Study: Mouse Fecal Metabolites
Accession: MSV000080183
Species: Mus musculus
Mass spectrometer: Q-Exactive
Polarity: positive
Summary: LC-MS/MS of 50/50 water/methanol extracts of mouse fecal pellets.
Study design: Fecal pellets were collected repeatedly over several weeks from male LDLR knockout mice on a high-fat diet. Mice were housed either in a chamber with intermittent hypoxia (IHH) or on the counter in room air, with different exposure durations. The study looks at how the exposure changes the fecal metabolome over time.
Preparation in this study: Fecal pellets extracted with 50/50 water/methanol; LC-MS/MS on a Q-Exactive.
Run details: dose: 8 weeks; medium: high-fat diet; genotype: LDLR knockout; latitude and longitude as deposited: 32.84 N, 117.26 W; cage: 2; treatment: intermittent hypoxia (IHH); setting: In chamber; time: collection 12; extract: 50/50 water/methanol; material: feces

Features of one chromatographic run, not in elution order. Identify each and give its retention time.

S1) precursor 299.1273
121.0649  4.9 [C8H9O+], 123.0441  100.0 [C7H7O2+], 124.0475  9.0, 131.0493  5.1 [C9H7O+], 133.0649  15.2 [C9H9O+], 137.0599  5.6 [C8H9O2+], 149.0598  27.3 [C9H9O2+], 150.0631  3.1, 163.0753  3.7, 175.0755  3.4, 189.0910  3.3, 299.1269  10.5 [C18H19O4+ (precursor)]
Which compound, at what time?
The ion is C18H19O4+. (p = 1.00). RT 2.4 min.
Possible structures (probability): 2',4'-Dihydroxy-3,7':4,8'-diepoxylign-7-ene, CC=Cc1ccc2c(c1)OC(c1ccc(O)cc1O)C(C)O2 as [M+H]+ 0.33; OCC(Cc1ccc(O)c(O)c1)C(CO)Cc1ccc(O)c(O)c1 as [M+H-2H2O]+ 0.07; other 0.60

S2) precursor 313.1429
86.0964  6.1, 105.0700  10.7 [C8H9+], 107.0855  7.9 [C8H11+], 121.0649  18.3 [C8H9O+], 123.0442  100.0 [C7H7O2+], 124.0475  9.1, 124.0758  6.6, 131.0494  13.5 [C9H7O+], 133.0650  55.3 [C9H9O+], 137.0599  64.0 [C8H9O2+], 138.0634  6.4, 143.0855  8.2 [C11H11+], 145.0651  10.8 [C10H9O+], 147.0806  7.4 [C10H11O+], 149.0598  76.0 [C9H9O2+], 150.0632  9.3, 163.0753  14.8 [C10H11O2+], 209.1328  7.2 [C16H17+], 211.1117  6.9 [C15H15O+], 267.1738  17.5, 281.1165  9.3 [C18H17O3+ loss of CH4O], 313.1417  13.3 [C19H21O4+ (precursor)]
Which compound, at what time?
The ion is C19H21O4+. (p = 1.00). RT 2.7 min.

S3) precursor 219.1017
56.9656  4.5, 105.0711  4.2 [C8H9+], 129.0699  7.3 [C10H9+ loss of C3H6O3], 131.0858  19.2 [C10H11+ loss of C3H4O3], 141.0703  10.8 [C11H9+ loss of C2H6O3], 157.0648  14.0 [C11H9O+ loss of C2H6O2], 158.0742  5.1, 159.0804  24.8 [C11H11O+ loss of C2H4O2], 161.0596  21.6 [C10H9O2+ loss of C3H6O], 169.0647  8.7 [C12H9O+ loss of CH6O2], 173.1348  4.1, 174.0677  32.0 [C11H10O2+•], 175.0751  15.1 [C11H11O2+ loss of C2H4O], 177.0935  15.5, 186.0705  8.7, 189.0912  81.9 [C12H13O2+ loss of CH2O], 190.0947  13.5, 191.1070  9.1 [C12H15O2+ loss of CO], 201.0912  27.1 [C13H13O2+ loss of H2O], 202.0977  5.6, 203.0725  4.1, 219.1015  100.0 [C13H15O3+ (precursor)]
What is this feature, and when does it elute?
The ion is C13H15O3+. (p = 1.00). RT 2.7 min.

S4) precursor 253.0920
70.0654  3.2, 84.0808  4.0, 86.0964  4.2, 110.0713  5.4 [C5H8N3+], 120.0809  43.8 [C8H10N+], 121.0843  4.4, 136.0759  14.3 [C8H10NO+], 137.0460  100.0 [C5H5N4O+], 138.0500  6.3, 139.0505  3.7, 161.0707  3.5, 165.0543  3.4, 182.0813  5.4 [C9H12NO3+ loss of CHN3O], 194.1291  5.8, 195.1131  33.5, 207.0762  3.2, 237.0866  4.7, 253.0890  9.5
Which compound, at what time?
C10H13N4O4+; most likely C10H12N4O4 as [M+H]+. No structure assigned. Likely class: Purine nucleosides. (p = 0.98). RT 0.5 min.
Possible structures for C10H12N4O4 [M+H]+ (probability): Deoxyinosine, O=c1[nH]cnc2c1ncn2C1CC(O)C(CO)O1 0.30; other 0.70

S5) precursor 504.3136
81.0700  58.9 [C6H9+], 93.0700  38.9 [C7H9+], 95.0855  85.6 [C7H11+], 107.0856  83.1 [C8H11+], 109.1012  75.4 [C8H13+], 119.0855  40.1 [C9H11+], 121.1027  67.9, 123.1171  39.7 [C9H15+], 126.0221  50.4 [C2H8NO3S+], 133.1030  56.2, 135.1186  56.2, 145.1017  49.2 [C11H13+], 147.1170  71.6 [C11H15+], 149.1326  53.2 [C11H17+], 159.1168  66.9 [C12H15+], 161.1327  69.2 [C12H17+], 173.1331  51.5 [C13H17+], 175.1485  54.0 [C13H19+], 201.1641  100.0 [C15H21+], 215.1797  51.0 [C16H23+], 379.2994  59.5 [C27H39O+], 504.3152  58.7 [C29H46NO4S+ (precursor)]
What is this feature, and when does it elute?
The ion is C29H46NO4S+. This ion alone may not settle the call. (p = 0.92). RT 4.7 min.

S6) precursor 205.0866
84.0816  6.1, 105.0700  8.5 [C8H9+], 119.0870  5.6, 120.0812  9.7, 126.0564  7.5, 129.0701  26.5 [C10H9+ loss of C2H4O3], 131.0856  18.5 [C10H11+ loss of C2H2O3], 141.0700  24.8 [C11H9+ loss of CH2O2 + H2O], 147.0805  13.6 [C10H11O+ loss of C2H2O2], 157.0648  47.8 [C11H9O+ loss of CH4O2], 158.0705  6.3, 159.0804  26.3 [C11H11O+ loss of CH2O2], 160.0542  7.0, 161.0595  8.9 [C10H9O2+ loss of C2H4O], 163.0775  7.0, 169.0673  17.4, 175.0756  100.0 [C11H11O2+ loss of CH2O], 176.0814  16.3, 177.0913  12.8 [C11H13O2+ loss of CO], 187.0756  42.0 [C12H11O2+ loss of H2O], 188.0811  6.2, 205.0861  77.8 [C12H13O3+ (precursor)]
Identity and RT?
The ion is C12H13O3+. (p = 1.00). RT 2.3 min.

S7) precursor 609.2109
107.0492  71.8 [C7H7O+], 119.0492  26.0 [C8H7O+], 123.0457  31.3, 151.0391  33.3 [C8H7O3+], 163.0413  40.4, 168.1044  9.3, 180.1018  17.3, 181.0496  37.3 [C9H9O4+], 213.0912  53.3 [C14H13O2+], 239.0739  9.5, 245.0808  23.7 [C14H13O4+], 257.0805  100.0 [C15H13O4+], 258.0839  13.9, 269.0803  15.3 [C16H13O4+], 303.0856  17.9 [C16H15O6+], 315.0849  15.8 [C17H15O6+], 351.1223  28.3 [C21H19O5+], 363.1223  10.3 [C22H19O5+], 391.1167  11.3 [C23H19O6+], 409.1293  20.0 [C23H21O7+], 457.1653  39.8 [C28H25O6+], 458.1658  12.6
Which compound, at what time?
C36H33O9+; most likely C36H32O9 as [M+H]+. No structure assigned. (p = 0.92). RT 4.2 min.

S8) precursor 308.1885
57.0703  15.7 [C4H9+], 67.0544  10.5 [C5H7+], 69.0708  6.9 [C5H9+], 71.0857  16.1 [C5H11+], 79.0549  5.8, 81.0699  16.7 [C6H9+], 83.0862  5.7 [C6H11+], 85.0655  5.5, 93.0706  7.4, 95.0856  20.3 [C7H11+], 97.1021  8.1 [C7H13+], 99.0815  9.4, 107.0867  8.3, 109.1015  14.5 [C8H13+], 121.0297  6.9, 126.0221  100.0 [C2H8NO3S+], 135.1186  5.6, 147.1187  6.1, 151.1142  6.0, 274.0962  6.2, 277.2205  8.8, 291.2000  8.4
Identity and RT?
Tentative: Tau-C12:0 (C14H29NO4S, [M+H]+), CCCCCCCCCCCC(=O)NCCS(=O)(=O)O, or a close isomer. Chain, branch and double-bond positions are not determined. (Lipids and lipid-like molecules > Fatty Acyls). RT 4.5 min.

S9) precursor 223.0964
81.0707  3.3, 93.0698  4.9 [C7H9+], 95.0865  3.2, 107.0491  5.0 [C7H7O+], 143.0194  3.0, 147.0459  3.1, 149.0234  100.0 [C8H5O3+ loss of C4H10O], 150.0268  11.7, 155.9749  12.6, 156.9837  4.9, 165.0570  3.7, 167.0359  4.0, 177.0547  23.2 [C10H9O3+ loss of C2H6O], 177.9567  7.9, 181.0335  15.4, 190.0388  28.2, 200.9756  10.7
Identity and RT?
C12H15O4+; most likely C12H14O4 as [M+H]+. No structure assigned. (p = 0.99). RT 4.4 min.
Possible structures for C12H14O4 [M+H]+ (probability): Diethyl phthalate, CCOC(=O)c1ccccc1C(=O)OCC 0.36; other 0.64

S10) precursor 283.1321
105.0699  4.9 [C8H9+], 107.0492  47.3 [C7H7O+], 108.0524  4.3, 121.0649  11.2 [C8H9O+], 123.0441  100.0 [C7H7O2+], 124.0475  8.4, 133.0649  67.1 [C9H9O+], 134.0683  7.5, 135.0805  3.1, 137.0598  4.0 [C8H9O2+], 145.0649  6.1 [C10H9O+], 147.0804  4.9 [C10H11O+], 149.0597  13.5 [C9H9O2+], 157.0648  4.1 [C11H9O+], 159.0804  3.8, 163.0751  7.7 [C10H11O2+], 173.0961  6.5 [C12H13O+], 175.0754  10.8 [C11H11O2+], 265.1218  3.1, 267.1742  4.3, 283.1320  24.4 [C18H19O3+ (precursor)]
Which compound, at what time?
The ion is C18H19O3+. (p = 1.00). RT 2.8 min.
Possible structures for C18H18O3 [M+H]+ (probability): Oc1ccc(C2Oc3ccc(O)cc3C3CCCC32)cc1 0.11; other 0.89

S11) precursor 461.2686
81.0701  18.8 [C6H9+], 93.0699  14.4 [C7H9+], 95.0856  14.6 [C7H11+], 107.0855  16.0 [C8H11+], 109.1013  37.7 [C8H13+], 121.1014  35.5 [C9H13+], 126.0221  64.5 [C2H8NO3S+], 133.1019  12.6 [C10H13+], 135.1171  18.5 [C10H15+], 147.1188  12.1, 149.1329  22.6 [C11H17+], 159.1167  13.9 [C12H15+], 161.1326  13.8 [C12H17+], 191.1436  13.5 [C13H19O+], 264.1260  23.9 [C11H22NO4S+], 273.2214  19.2 [C19H29O+], 301.2165  16.9 [C20H29O2+], 316.1570  24.9 [C15H26NO4S+], 337.2579  10.9, 398.2363  100.0 [C21H36NO4S+ loss of CH5NO2], 399.2407  29.4, 426.2394  12.0
Which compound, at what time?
The ion is C22H41N2O6S+. This ion alone may not settle the call. (p = 0.91). RT 3.9 min.

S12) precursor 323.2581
57.0704  30.6 [C4H9+], 69.0702  86.5 [C5H9+], 81.0700  68.4 [C6H9+], 83.0857  40.4 [C6H11+], 85.0649  25.3 [C5H9O+], 87.0440  30.8 [C4H7O2+], 93.0699  24.0 [C7H9+], 95.0855  77.3 [C7H11+], 97.1023  26.3 [C7H13+], 99.0804  44.7 [C6H11O+], 107.0855  33.7 [C8H11+], 109.1025  48.1, 121.1014  40.4 [C9H13+], 135.1171  74.1 [C10H15+], 149.1326  85.2 [C11H17+], 163.1483  27.3 [C12H19+], 181.1228  26.9 [C11H17O2+], 209.1175  63.8 [C12H17O3+], 237.1119  73.3, 277.2520  100.0 [C19H33O+ loss of CH2O2], 305.2471  49.1 [C20H33O2+ loss of H2O], 323.2574  23.0 [C20H35O3+ (precursor)]
Which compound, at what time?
C20H35O3+; most likely C20H34O3 as [M+H]+. No structure assigned. Likely class: Prenol lipids. (p = 0.85). RT 5.1 min.
Possible structures for C20H34O3 [M+H]+ (probability): Imbricatolic Acid, C=C1CCC2C(C)(C(=O)O)CCCC2(C)C1CCC(C)CCO 0.13; other 0.87

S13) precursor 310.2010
67.0550  9.1 [C5H7+], 81.0699  13.8 [C6H9+], 83.0864  8.6 [C6H11+], 93.0697  13.6 [C7H9+], 95.0856  12.2 [C7H11+], 107.0856  9.7 [C8H11+], 109.1013  13.3 [C8H13+], 119.0857  10.0 [C9H11+], 121.1014  10.3 [C9H13+], 131.0872  8.4, 139.1122  10.7 [C9H15O+], 145.1028  8.0, 201.1642  10.2 [C15H21+], 222.1489  17.7 [C13H20NO2+ loss of C4H8O2], 229.1589  16.9 [C16H21O+ loss of CH7NO3], 247.1688  41.4 [C16H23O2+ loss of CH5NO2], 259.1707  10.1, 264.1952  61.6 [C16H26NO2+ loss of CH2O2], 265.1994  13.9, 275.2042  9.5, 292.1899  100.0 [C17H26NO3+ loss of H2O], 293.1982  15.3 [C17H27NO3+•]
What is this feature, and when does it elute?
The ion is C17H28NO4+. (p = 0.92). RT 3.6 min.

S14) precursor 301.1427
105.0698  3.6, 107.0491  41.1 [C7H7O+], 108.0524  3.9, 121.0649  8.8 [C8H9O+], 123.0441  100.0 [C7H7O2+], 124.0474  8.7, 124.0758  8.1, 133.0649  42.8 [C9H9O+], 134.0683  4.2, 137.0599  6.6 [C8H9O2+], 145.0648  5.8 [C10H9O+], 147.0804  4.0 [C10H11O+], 149.0598  11.6 [C9H9O2+], 163.0752  6.3 [C10H11O2+], 173.0961  3.6, 175.0754  9.5 [C11H11O2+], 180.1019  34.0, 229.1582  6.2 [C16H21O+ loss of C2O3], 283.1323  4.8 [C18H19O3+ loss of H2O]
Annotation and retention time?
The ion is C18H21O4+. (p = 1.00). RT 2.8 min.

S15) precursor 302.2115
70.0654  11.5 [C4H8N+], 72.0810  7.1 [C4H10N+], 81.0706  6.1 [C6H9+], 84.0807  6.5 [C5H10N+], 86.0964  23.2 [C5H12N+], 121.0648  13.1 [C8H9O+], 123.0440  28.0 [C7H7O2+], 124.0758  24.4 [C7H10NO+], 137.0599  45.6 [C8H9O2+], 143.1177  7.4, 149.0598  13.2 [C9H9O2+], 179.1072  7.3 [C11H15O2+], 180.1019  100.0 [C10H14NO2+], 181.1046  7.6, 211.1481  7.0 [C16H19+ loss of C3H9NO2], 229.1585  57.6 [C16H21O+ loss of C3H7NO], 230.1653  12.1 [C16H22O+•], 239.1818  6.1, 267.1782  8.2, 284.2046  10.7, 285.1888  9.1, 302.2104  57.7 [C19H28NO2+ (precursor)]
Annotation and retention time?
Best ion formula, uncertain: C19H28NO2+. (p = 0.75). RT 2.5 min.

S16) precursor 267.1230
81.0707  3.2, 95.0865  3.6, 107.0501  3.9, 120.0820  3.3, 129.0715  4.6, 131.0858  7.0 [C10H11+], 143.0873  4.0, 157.0671  3.7, 159.0804  17.0 [C11H11O+], 161.0962  6.8 [C11H13O+], 171.0824  3.7, 182.0494  9.4, 187.0757  15.2 [C12H11O2+ loss of C2H8O3], 189.0939  9.2, 204.0780  5.6, 221.1207  4.4, 231.1014  6.4 [C14H15O3+ loss of 2 H2O], 231.1414  4.0, 248.1000  4.0, 249.0757  3.6, 249.1118  100.0 [C14H17O4+ loss of H2O], 250.1156  20.3
Which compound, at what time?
C14H19O5+; most likely C14H18O5 as [M+H]+. No structure assigned. (p = 0.92). RT 2.5 min.

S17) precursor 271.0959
57.0707  4.0 [C4H9+], 67.0551  2.9 [C5H7+], 81.0707  5.3 [C6H9+], 95.0854  6.7, 103.0552  3.8 [C8H7+], 107.0868  4.1, 109.1013  4.9, 131.0493  44.2 [C9H7O+], 132.0577  22.3 [C9H8O+•], 136.0522  5.4 [C8H8O2+•], 139.0410  4.4, 147.1188  4.7, 159.1188  5.5, 161.1345  3.7, 167.0339  45.8 [C8H7O4+], 168.0398  3.5, 173.0620  3.3, 173.1331  5.2, 197.1356  3.8, 211.1515  3.5, 253.1947  6.2, 271.0960  100.0 [C16H15O4+ (precursor)]
Identity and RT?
C16H15O4+; most likely C16H14O4 as [M+H]+. No structure assigned. (p = 0.96). RT 5.1 min.

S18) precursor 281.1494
69.0705  6.0 [C5H9+], 70.0660  15.4 [C4H8N+], 72.0815  10.8 [C4H10N+], 74.0608  2.9 [C3H8NO+], 81.0704  5.7 [C6H9+], 84.0452  4.2 [C4H6NO+], 84.0817  15.1 [C5H10N+], 86.0966  39.7 [C5H12N+], 87.1008  3.2, 89.0604  2.9, 109.1022  6.7 [C8H13+], 110.0721  10.3, 120.0825  17.8, 126.8670  3.0, 129.1027  3.0 [C6H13N2O+], 130.0876  4.2, 136.0768  5.0 [C8H10NO+], 147.0937  30.0, 160.0803  4.1, 234.1466  3.5, 258.0305  2.9, 281.1491  100.0 [C14H21N2O4+ (precursor)]
Which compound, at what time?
C14H21N2O4+; most likely C14H20N2O4 as [M+H]+. No structure assigned. Likely class: Carboxylic acids and derivatives. (p = 0.90). RT 1.5 min.

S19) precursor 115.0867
55.0547  9.5 [C4H7+ loss of CH4N2O], 56.0500  23.1 [C3H6N+ loss of C2H5NO], 58.0656  10.4 [C3H8N+ loss of C2H3NO], 59.0370  22.9, 59.0608  12.4 [C2H7N2+ loss of C3H4O], 60.0448  7.1 [C2H6NO+ loss of C3H5N], 67.0295  5.9 [C3H3N2+ loss of C2H8O], 70.0654  100.0 [C4H8N+ loss of CH3NO], 71.0606  13.1 [C3H7N2+ loss of C2H4O], 71.0687  4.8, 72.0810  61.0 [C4H10N+ loss of HNCO], 73.0762  47.7 [C3H9N2+ loss of C2H2O], 74.0602  14.4 [C3H8NO+ loss of C2H3N], 75.0555  8.3 [C2H7N2O+ loss of C3H4], 78.0107  7.3, 84.0638  7.8, 87.0917  4.9 [C4H11N2+ loss of CO], 97.0760  36.4 [C5H9N2+ loss of H2O], 98.0600  13.0 [C5H8NO+ loss of NH3], 98.0963  9.0, 99.0917  4.9, 115.0867  13.8 [C5H11N2O+ (precursor)]
Annotation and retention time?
C5H11N2O+; most likely C5H10N2O as [M+H]+. No structure assigned. (p = 0.90). RT 6.0 min.
